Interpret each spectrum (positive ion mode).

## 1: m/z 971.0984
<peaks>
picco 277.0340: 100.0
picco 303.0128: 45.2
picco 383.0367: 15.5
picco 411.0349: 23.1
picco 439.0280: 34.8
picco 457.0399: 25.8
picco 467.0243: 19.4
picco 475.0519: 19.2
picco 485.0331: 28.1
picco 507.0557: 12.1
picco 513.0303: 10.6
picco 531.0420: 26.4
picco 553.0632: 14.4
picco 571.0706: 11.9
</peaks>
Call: Ion C41H31O28+, likely [M+H]+ of C41H30O28; structure open. (p = 0.94). Eluted at 2.4 min.
Assigned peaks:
- 277.0340 C13H9O7+
- 411.0349 C20H11O10+
- 439.0280 C21H11O11+
- 457.0399 C21H13O12+
- 475.0519 C21H15O13+
- 485.0331 C22H13O13+
- 507.0557 C25H15O12+
- 513.0303 C23H13O14+
- 553.0632 C26H17O14+
- 571.0706 C26H19O15+

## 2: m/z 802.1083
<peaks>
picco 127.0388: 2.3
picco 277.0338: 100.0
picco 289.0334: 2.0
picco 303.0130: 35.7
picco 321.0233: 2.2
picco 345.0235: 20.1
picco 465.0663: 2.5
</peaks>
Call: Ion C34H28NO22+, likely [M+NH4]+ of C34H24O22; structure open. Class: Tannins. (p = 0.99). Eluted at 2.0 min.
Assigned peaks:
- 277.0338 C13H9O7+
- 345.0235 C16H9O9+
Possible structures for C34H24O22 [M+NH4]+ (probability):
- Pedunculagin, O=C1OCC2OC(O)C3OC(=O)c4cc(O)c(O)c(O)c4-c4c(cc(O)c(O)c4O)C(=O)OC3C2OC(=O)c2cc(O)c(O)c(O)c2-c2c1cc(O)c(O)c2O 0.53
- Casuariin, O=C1OCC(O)C(C2OC(=O)c3cc(O)c(O)c(O)c3-c3c(O)c(O)c(O)c4c3C(=O)OC2C4O)OC(=O)c2cc(O)c(O)c(O)c2-c2c1cc(O)c(O)c2O 0.08
- none of these 0.39

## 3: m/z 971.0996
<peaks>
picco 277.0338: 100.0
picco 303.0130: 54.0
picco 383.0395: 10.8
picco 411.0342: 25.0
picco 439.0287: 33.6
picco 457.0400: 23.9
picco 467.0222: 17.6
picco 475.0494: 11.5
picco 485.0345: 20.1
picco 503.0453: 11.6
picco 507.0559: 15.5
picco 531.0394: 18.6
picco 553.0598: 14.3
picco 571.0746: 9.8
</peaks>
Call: Ion C41H31O28+, likely [M+H]+ of C41H30O28; structure open. Class: Tannins. (p = 0.93). Eluted at 1.9 min.
Assigned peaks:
- 277.0338 C13H9O7+
- 383.0395 C19H11O9+
- 411.0342 C20H11O10+
- 439.0287 C21H11O11+
- 457.0400 C21H13O12+
- 475.0494 C21H15O13+
- 485.0345 C22H13O13+
- 503.0453 C22H15O14+
- 507.0559 C25H15O12+
- 553.0598 C26H17O14+
- 571.0746 C26H19O15+

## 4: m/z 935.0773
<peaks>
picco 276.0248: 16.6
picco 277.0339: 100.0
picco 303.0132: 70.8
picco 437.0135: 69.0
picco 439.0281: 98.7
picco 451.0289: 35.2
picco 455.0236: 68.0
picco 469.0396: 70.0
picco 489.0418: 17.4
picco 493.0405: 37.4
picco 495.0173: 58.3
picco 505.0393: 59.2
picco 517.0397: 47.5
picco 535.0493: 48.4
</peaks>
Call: Ion C41H27O26+, likely [M+H]+ of C41H26O26; structure open. (p = 0.98). Eluted at 2.6 min.
Assigned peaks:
- 277.0339 C13H9O7+
- 439.0281 C21H11O11+
- 455.0236 C21H11O12+
- 469.0396 C22H13O12+
- 493.0405 C24H13O12+
- 505.0393 C25H13O12+
- 535.0493 C26H15O13+
Possible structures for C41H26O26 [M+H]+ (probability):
- Castalagin, O=C1OCC2OC(=O)c3cc(O)c(O)c(O)c3-c3c(O)c(O)c(O)c4c3C(=O)OC(C2OC(=O)c2cc(O)c(O)c(O)c2-c2c1cc(O)c(O)c2O)C1OC(=O)c2c-4c(O)c(O)c(O)c2C1O 0.48
- O=C1OCC2OC(=O)c3cc(O)c(O)c(O)c3-c3c(O)c(O)c(O)c4c3C(=O)OC(C2OC(=O)c2cc(O)c(O)c(O)c2-c2cc1c(O)c(O)c2O)C1OC(=O)c2c-4c(O)c(O)c(O)c2C1O 0.06
- O=C1OC2C(COC(=O)c3cc(O)c(O)c(O)c3-c3cc1c(O)c(O)c3O)OC(=O)c1cc(O)c(O)c(O)c1-c1c(O)c(O)c(O)c3c1C(=O)OC2C1OC(=O)c2c-3c(O)c(O)c(O)c2C1O 0.04
- none of these 0.42

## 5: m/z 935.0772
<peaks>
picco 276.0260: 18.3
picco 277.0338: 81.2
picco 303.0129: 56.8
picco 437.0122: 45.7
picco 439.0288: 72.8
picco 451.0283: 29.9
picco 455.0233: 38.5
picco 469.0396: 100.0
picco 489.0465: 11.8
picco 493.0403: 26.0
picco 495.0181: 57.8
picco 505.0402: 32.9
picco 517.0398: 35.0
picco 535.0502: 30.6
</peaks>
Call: Ion C41H27O26+, likely [M+H]+ of C41H26O26; structure open. (p = 0.98). Eluted at 1.9 min.
Assigned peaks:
- 276.0260 C13H8O7+•
- 277.0338 C13H9O7+
- 439.0288 C21H11O11+
- 455.0233 C21H11O12+
- 469.0396 C22H13O12+
- 489.0465 C25H13O11+
- 493.0403 C24H13O12+
- 505.0402 C25H13O12+
- 535.0502 C26H15O13+
Possible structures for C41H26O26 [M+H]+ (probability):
- Castalagin, O=C1OCC2OC(=O)c3cc(O)c(O)c(O)c3-c3c(O)c(O)c(O)c4c3C(=O)OC(C2OC(=O)c2cc(O)c(O)c(O)c2-c2c1cc(O)c(O)c2O)C1OC(=O)c2c-4c(O)c(O)c(O)c2C1O 0.48
- O=C1OCC2OC(=O)c3cc(O)c(O)c(O)c3-c3c(O)c(O)c(O)c4c3C(=O)OC(C2OC(=O)c2cc(O)c(O)c(O)c2-c2cc1c(O)c(O)c2O)C1OC(=O)c2c-4c(O)c(O)c(O)c2C1O 0.06
- O=C1OC2C(COC(=O)c3cc(O)c(O)c(O)c3-c3cc1c(O)c(O)c3O)OC(=O)c1cc(O)c(O)c(O)c1-c1c(O)c(O)c(O)c3c1C(=O)OC2C1OC(=O)c2c-3c(O)c(O)c(O)c2C1O 0.04
- none of these 0.42

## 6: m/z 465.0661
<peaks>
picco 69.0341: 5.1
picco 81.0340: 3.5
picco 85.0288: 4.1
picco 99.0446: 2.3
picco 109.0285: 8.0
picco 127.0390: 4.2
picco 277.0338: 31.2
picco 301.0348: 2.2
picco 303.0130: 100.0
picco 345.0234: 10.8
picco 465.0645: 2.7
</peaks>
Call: Ion formula C20H17O13+; adduct and structure open. (p = 0.96). Eluted at 1.9 min.
Assigned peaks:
- 69.0341 C4H5O+
- 85.0288 C4H5O2+
- 109.0285 C6H5O2+
- 127.0390 C6H7O3+
- 277.0338 C13H9O7+
- 345.0234 C16H9O9+
- 465.0645 C20H17O13+ (precursor)
Possible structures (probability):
- O=C1OCC2OC(O)C(O)C(OC(=O)c3cc(O)c(O)c4oc5c(O)c(O)cc1c5c34)C2O as [M+H]+ (in silico) 0.07
- O=C1OCC2OC(O)C(OC(=O)c3cc(O)c(O)c(O)c3-c3c1cc(O)c(O)c3O)C(O)C2O as [M+H-H2O]+ 0.04
- O=C1OCC2OC(O)C(O)C(O)C2OC(=O)c2cc(O)c(O)c3oc4c(O)c(O)cc1c4c23 as [M+H]+ (in silico) 0.04
- O=C1OC2C(O)OC(CO)C(O)C2OC(=O)c2cc(O)c(O)c(O)c2-c2c1cc(O)c(O)c2O as [M+H-H2O]+ 0.03
- O=C1OC2OC(CO)C(O)C(O)C2OC(=O)c2cc(O)c(O)c3oc4c(O)c(O)cc1c4c23 as [M+H]+ (in silico) 0.03
- none of these 0.79

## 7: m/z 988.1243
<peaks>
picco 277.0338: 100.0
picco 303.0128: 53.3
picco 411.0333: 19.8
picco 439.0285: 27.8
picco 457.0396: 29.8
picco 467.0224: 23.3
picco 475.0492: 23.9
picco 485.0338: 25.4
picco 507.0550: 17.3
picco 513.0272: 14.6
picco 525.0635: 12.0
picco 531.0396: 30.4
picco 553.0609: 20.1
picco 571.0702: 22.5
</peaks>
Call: Ion formula C41H34NO28+; adduct and structure open. Class: Tannins. (p = 0.95). Eluted at 2.4 min.
Assigned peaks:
- 277.0338 C13H9O7+
- 411.0333 C20H11O10+
- 439.0285 C21H11O11+
- 457.0396 C21H13O12+
- 475.0492 C21H15O13+
- 485.0338 C22H13O13+
- 507.0550 C25H15O12+
- 553.0609 C26H17O14+
- 571.0702 C26H19O15+

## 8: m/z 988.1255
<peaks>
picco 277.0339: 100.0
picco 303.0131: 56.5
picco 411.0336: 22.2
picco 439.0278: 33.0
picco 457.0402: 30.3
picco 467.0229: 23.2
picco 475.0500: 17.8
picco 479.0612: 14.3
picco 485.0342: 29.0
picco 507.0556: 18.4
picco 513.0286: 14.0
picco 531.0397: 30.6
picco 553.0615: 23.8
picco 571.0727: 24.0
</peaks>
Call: Ion formula C41H34NO28+; adduct and structure open. Class: Tannins. (p = 0.95). Eluted at 1.9 min.
Assigned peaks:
- 277.0339 C13H9O7+
- 411.0336 C20H11O10+
- 457.0402 C21H13O12+
- 475.0500 C21H15O13+
- 479.0612 C24H15O11+
- 485.0342 C22H13O13+
- 507.0556 C25H15O12+
- 513.0286 C23H13O14+
- 553.0615 C26H17O14+
- 571.0727 C26H19O15+

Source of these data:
Species: Medinilla magnifica
MS platform: Orbitrap Fusion
Setting: botanical garden, adult live plants
Material: stem
Study: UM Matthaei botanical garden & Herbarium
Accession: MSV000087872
